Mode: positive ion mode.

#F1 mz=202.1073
99.0439|100% = C5H7O2+, 86.0599|83% = C4H8NO+, 184.0963|81% = C9H14NO3+, 202.1073|61% = C9H16NO4+ (precursor), 111.0440|59% = C6H7O2+, 101.0596|54% = C5H9O2+, 141.0543|53% = C7H9O3+, 139.0741|48%, 86.0963|46% = C5H12N+, 184.1325|44%, 132.1018|43% = C6H14NO2+, 129.0544|42% = C6H9O3+, 81.0698|41% = C6H9+, 125.0594|40% = C7H9O2+
Assignment: Composition C9H16NO4+; not identified further. Estimated probability 0.99. Eluted at 32 s.

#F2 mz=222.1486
222.1484|100% = C13H20NO2+ (precursor), 91.0540|77% = C7H7+, 130.0861|19% = C6H12NO2+, 199.9964|10%, 87.0439|8% = C4H7O2+, 73.0282|6% = C3H5O2+, 89.0596|6%, 157.9736|5%, 176.9807|5%, 99.0438|5% = C5H7O2+, 119.0489|5% = C8H7O+, 58.0653|5% = C3H8N+, 178.1223|5% = C11H16NO+, 149.0232|5%
Assignment: Composition C13H20NO2+; not identified further. May be an in-source fragment. Estimated probability 0.98. Eluted at 42 s.

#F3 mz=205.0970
188.0703|100% = C11H10NO2+, 146.0598|49% = C9H8NO+, 141.0909|10%, 169.0858|10%, 144.0807|9% = C10H10N+, 178.0495|8%, 189.0740|8%, 60.0445|8% = C2H6NO+, 149.0231|7%, 159.0915|7% = C10H11N2+, 147.0413|7%, 99.0439|7% = C5H7O2+, 81.0698|6% = C6H9+, 187.0960|5%
Assignment: C11H13N2O2+; most likely C11H12N2O2 as [M+H]+. No structure assigned. Estimated probability 0.99. Eluted at 43 s.
Structure candidates for C11H12N2O2 [M+H]+, most likely first: 2-(1H-indol-3-ylmethylamino)acetic acid, O=C(O)CNCc1c[nH]c2ccccc12 (0.22) | Tryptophan, NC(Cc1c[nH]c2ccccc12)C(=O)O (0.08) | other (0.70)

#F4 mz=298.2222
87.0439|100% = C4H7O2+, 253.1642|96% = C11H25O6+, 89.0596|77% = C4H9O2+, 195.1225|67% = C8H19O5+, 194.0574|64%, 133.0858|57% = C6H13O3+, 103.0754|52% = C5H11O2+, 251.0915|39%, 209.0806|30%, 59.0495|25% = C3H7O+, 281.1346|25%, 197.0806|23%, 298.2220|22% = C13H32NO6+ (precursor), 147.1012|21% = C7H15O3+
Assignment: C13H32NO6+; most likely C13H28O6 as [M+NH4]+. No structure assigned. Estimated probability 0.92. Eluted at 129 s.

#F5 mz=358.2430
89.0596|100% = C4H9O2+, 133.0858|56% = C6H13O3+, 341.2166|25% = C15H33O8+, 177.1119|19% = C8H17O4+, 283.1750|10% = C12H27O7+, 59.0493|7% = C3H7O+, 87.0439|7% = C4H7O2+, 172.0601|7% = C7H10NO4+, 147.1013|6% = C7H15O3+, 239.1479|5% = C10H23O6+, 103.0754|4%, 340.2600|3%, 195.1220|3%, 90.0628|3%
Assignment: C15H36NO8+; most likely C15H32O8 as [M+NH4]+. No structure assigned. Class: Organooxygen compounds. Estimated probability 0.99. Eluted at 167 s.
Structure candidates for C15H32O8 [M+NH4]+, most likely first: COCCOCCOCCOCCOCCOCCOCCO (0.30) | OCCCOCCOCCOCCOCCOCCOCCO (0.19) | CC(O)COCCOCCOCCOCCOCCOCCO (0.17) | CC(CO)OCCOCCOCCOCCOCCOCCO (in silico) (0.03) | other (0.31)

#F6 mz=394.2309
394.2307|100% = C18H33N3NaO5+ (precursor), 266.1834|10% = C12H25N3NaO2+, 87.0438|1% = C4H7O2+, 377.2026|1%, 278.1612|1%, 267.1902|1% = C11H27N2O5+
Assignment: Composition C18H33N3NaO5+; not identified further. Estimated probability 0.94. Eluted at 168 s.

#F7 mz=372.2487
210.1486|100% = C12H20NO2+, 89.0596|47%, 337.2117|30% = C18H29N2O4+, 372.2486|26% = C18H34N3O5+ (precursor), 228.1590|25% = C12H22NO3+, 133.0858|24%, 182.1537|22% = C11H20NO+, 355.2234|18% = C18H31N2O5+, 354.2379|17% = C18H32N3O4+, 128.0704|14% = C6H10NO2+, 100.1120|13% = C6H14N+, 114.0911|12% = C6H12NO+, 245.1855|10% = C12H25N2O3+, 227.1752|10% = C12H23N2O2+
Assignment: C18H34N3O5+; most likely C18H33N3O5 as [M+H]+. No structure assigned. Class: Fatty Acyls. Estimated probability 0.78. Eluted at 169 s.
Structure candidates for C18H33N3O5 [M+H]+, most likely first: NC(=O)CCCCC(=O)NCCCCCCNC(=O)CCCCC(=O)O (in silico) (0.12) | other (0.88)

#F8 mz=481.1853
137.0595|100% = C8H9O2+, 297.1116|21% = C18H17O4+, 315.1222|19% = C18H19O5+, 265.0855|14% = C17H13O3+, 285.1116|11% = C17H17O4+, 138.0630|4%, 271.0963|4%, 167.0700|3%, 161.0594|3%, 309.1120|2%, 221.0592|2%, 298.1154|2%, 253.0854|2%
Assignment: Tentative composition C27H29O8+. Estimated probability 0.86. Eluted at 173 s.

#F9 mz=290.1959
76.0392|100% = C2H6NO2+, 161.1323|63% = C12H17+, 254.1747|60% = C14H24NO3+, 179.1428|58% = C12H19O+, 139.0388|53% = C7H7O3+, 95.0854|44% = C7H11+, 123.0439|31% = C7H7O2+, 272.1852|30% = C14H26NO4+, 81.0698|28% = C6H9+, 133.1011|16% = C10H13+, 119.0855|15% = C9H11+, 165.0546|12%, 93.0698|12% = C7H9+, 85.0647|10% = C5H9O+
Assignment: C14H28NO5+; most likely C14H27NO5 as [M+H]+. No structure assigned. Class: Carboxylic acids and derivatives. Estimated probability 0.97. Eluted at 180 s.

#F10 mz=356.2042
356.2040|100% = C16H31NNaO6+ (precursor), 89.0596|17% = C4H9O2+, 133.0858|8% = C6H13O3+, 281.1719|5% = C14H26NaO4+, 87.0439|4% = C4H7O2+, 59.0493|4% = C3H7O+, 103.0753|2% = C5H11O2+, 131.0702|2% = C6H11O3+, 177.1117|2% = C8H17O4+, 147.1013|1% = C7H15O3+, 338.1962|1%, 109.0648|1% = C7H9O+, 137.0595|1% = C8H9O2+, 99.0439|1% = C5H7O2+
Assignment: C16H31NNaO6+; most likely C16H31NO6 as [M+Na]+. No structure assigned. Another ion of the same compound would help confirm this. Estimated probability 0.92. Eluted at 184 s.

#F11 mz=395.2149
395.2141|100% = C18H32N2NaO6+ (precursor), 267.1676|12% = C12H24N2NaO3+, 268.1706|1%, 377.1977|1%
Assignment: C18H32N2NaO6+; most likely C18H32N2O6 as [M+Na]+. No structure assigned. Estimated probability 0.91. Eluted at 189 s.
Structure candidates for C18H32N2O6 [M+Na]+, most likely first: O=C(O)CCCCC(=O)NCCCCCCNC(=O)CCCCC(=O)O (0.20) | other (0.80)

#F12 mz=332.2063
76.0392|100% = C2H6NO2+, 296.1850|91% = C16H26NO4+, 137.0595|71% = C8H9O2+, 151.0751|70% = C9H11O2+, 149.0595|68% = C9H9O2+, 85.0646|63% = C5H9O+, 221.1532|61% = C14H21O2+, 203.1428|57% = C14H19O+, 167.0701|43% = C9H11O3+, 163.1114|37% = C11H15O+, 185.1323|35% = C14H17+, 230.1382|34% = C11H20NO4+, 123.0802|34% = C8H11O+, 119.0854|31% = C9H11+
Assignment: Tentative composition C16H30NO6+. Estimated probability 0.78. Eluted at 189 s.

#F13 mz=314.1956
149.0595|100% = C9H9O2+, 239.1638|29% = C14H23O3+, 221.1533|24% = C14H21O2+, 152.0421|19%, 151.0388|18% = C8H7O3+, 245.0468|17%, 76.0393|15% = C2H6NO2+, 296.1853|14% = C16H26NO4+, 105.0334|12% = C7H5O+, 91.0541|11% = C7H7+, 151.0751|9% = C9H11O2+, 203.1430|9% = C14H19O+, 163.1115|7% = C11H15O+, 209.1167|7% = C12H17O3+
Assignment: Tentative composition C16H28NO5+. Another ion of the same compound would help confirm this. Estimated probability 0.75. Eluted at 190 s.

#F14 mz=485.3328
210.1485|100% = C12H20NO2+, 114.0911|87% = C6H12NO+, 485.3323|80% = C24H45N4O6+ (precursor), 337.2110|28% = C18H29N2O4+, 244.2015|20% = C12H26N3O2+, 468.3064|19% = C24H42N3O6+, 209.1645|17% = C12H21N2O+, 100.1119|17% = C6H14N+, 354.2380|16% = C18H32N3O4+, 182.1535|16% = C11H20NO+, 358.2693|16% = C18H36N3O4+, 227.1749|15% = C12H23N2O2+, 228.1590|14% = C12H22NO3+, 467.3217|13% = C24H43N4O5+
Assignment: C24H45N4O6+; most likely C24H44N4O6 as [M+H]+. No structure assigned. Estimated probability 0.98. Eluted at 191 s.

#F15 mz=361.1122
181.0493|100% = C9H9O4+, 181.0853|36% = C10H13O3+, 189.0908|29% = C12H13O2+, 167.0701|23% = C9H11O3+, 285.1116|12%, 163.0751|10% = C10H11O2+, 161.0594|9% = C10H9O2+, 317.1378|7%, 315.1220|7%, 151.0752|6% = C9H11O2+, 257.1169|6%, 207.1010|6% = C12H15O3+, 137.0596|6% = C8H9O2+, 157.0645|5% = C11H9O+
Assignment: C15H21O10+; most likely C15H20O10 as [M+H]+. No structure assigned. Estimated probability 0.94. Eluted at 195 s.
Structure candidates for C15H20O10 [M+H]+, most likely first: COc1cc(C(=O)OCC2OC(O)C(O)C(O)C2O)cc(OC)c1O (0.29) | Benzoic acid + 1O, 2MeO, O-Hex, COc1cc(C(=O)OC2OC(CO)C(O)C(O)C2O)cc(OC)c1O (0.03) | syringoylglucose, COc1cc(C(=O)C(=O)C(O)C(O)C(O)C(O)CO)cc(OC)c1O (0.03) | other (0.65)

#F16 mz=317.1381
137.0596|100% = C8H9O2+, 151.0751|86% = C9H11O2+, 175.0751|53% = C11H11O2+, 149.0595|45% = C9H9O2+, 271.0962|44% = C16H15O4+, 299.1264|25% = C18H19O4+, 273.1117|22% = C16H17O4+, 253.0855|15% = C16H13O3+, 147.0439|15% = C9H7O2+, 317.1400|15% = C18H21O5+ (precursor), 221.0597|13% = C15H9O2+, 123.0439|12% = C7H7O2+, 157.0646|12% = C11H9O+, 181.0492|12% = C9H9O4+
Assignment: Composition C18H21O5+; not identified further. Estimated probability 1.00. Eluted at 199 s.

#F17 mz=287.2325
184.1693|100% = C11H22NO+, 85.0283|47% = C4H5O2+, 113.0595|44% = C6H9O2+, 185.1728|6%, 227.1269|6%, 60.0809|5% = C3H10N+, 127.1116|4% = C8H15O+, 107.0490|4%, 97.0647|3%, 69.0335|3%, 86.0315|3%, 97.1011|3%, 70.0651|3%, 95.0854|3%
Assignment: Composition C15H31N2O3+; not identified further. Estimated probability 0.92. Eluted at 218 s.
Structure candidates for C15H30N2O3 [M+H]+, most likely first: carboxymethyl-dimethyl-[3-(octanoylamino)propyl]azanium, CCCCCCCC(=O)NCCC[N+](C)(C)CC(=O)[O-] (0.23) | other (0.77)

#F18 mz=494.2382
297.1479|100% = C19H21O3+, 279.1374|83%, 237.0905|21% = C16H13O2+, 223.0750|15% = C15H11O2+, 99.0803|14% = C6H11O+, 298.1512|12%, 251.1060|11% = C17H15O2+, 211.0750|10% = C14H11O2+, 280.1407|10%, 261.1269|10% = C19H17O+, 85.0282|7% = C4H5O2+, 199.0750|5% = C13H11O2+, 213.0906|5% = C14H13O2+, 225.0904|4% = C15H13O2+
Assignment: C25H36NO9+; most likely C25H32O9 as [M+NH4]+. No structure assigned. Estimated probability 0.99. Eluted at 223 s.

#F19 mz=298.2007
223.1688|100% = C14H23O2+, 133.1010|91% = C10H13+, 76.0392|84% = C2H6NO2+, 298.2008|79% = C16H28NO4+ (precursor), 187.1479|63% = C14H19+, 95.0854|54% = C7H11+, 205.1585|51% = C14H21O+, 107.0490|50% = C7H7O+, 81.0698|43% = C6H9+, 57.0337|41% = C3H5O+, 121.1011|39% = C9H13+, 111.0803|38% = C7H11O+, 147.1165|34% = C11H15+, 109.1011|30% = C8H13+
Assignment: Composition C16H28NO4+; not identified further. Class: Carboxylic acids and derivatives. Estimated probability 0.99. Eluted at 226 s.

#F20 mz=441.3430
198.1486|100% = C11H20NO2+, 210.1486|97% = C12H20NO2+, 441.3429|93% = C23H45N4O4+ (precursor), 424.3163|42% = C23H42N3O4+, 170.1536|35% = C10H20NO+, 244.2016|29% = C12H26N3O2+, 297.2530|22% = C17H33N2O2+, 314.2796|21% = C17H36N3O2+, 337.2108|20%, 209.1646|20% = C12H21N2O+, 100.1120|20% = C6H14N+, 227.1750|17% = C12H23N2O2+, 354.2380|17% = C18H32N3O4+, 182.1538|16% = C11H20NO+
Assignment: C23H45N4O4+; most likely C23H44N4O4 as [M+H]+. No structure assigned. Estimated probability 0.98. Eluted at 231 s.

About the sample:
Source given for the study: built environment
MS platform: Q Exactive
Setting: research building
Surface location: elevatorFloor
Material: cloth surface swab
Extract: 50% ethanol
Method: C18 positive ESI Q Exactive Plus
Dataset: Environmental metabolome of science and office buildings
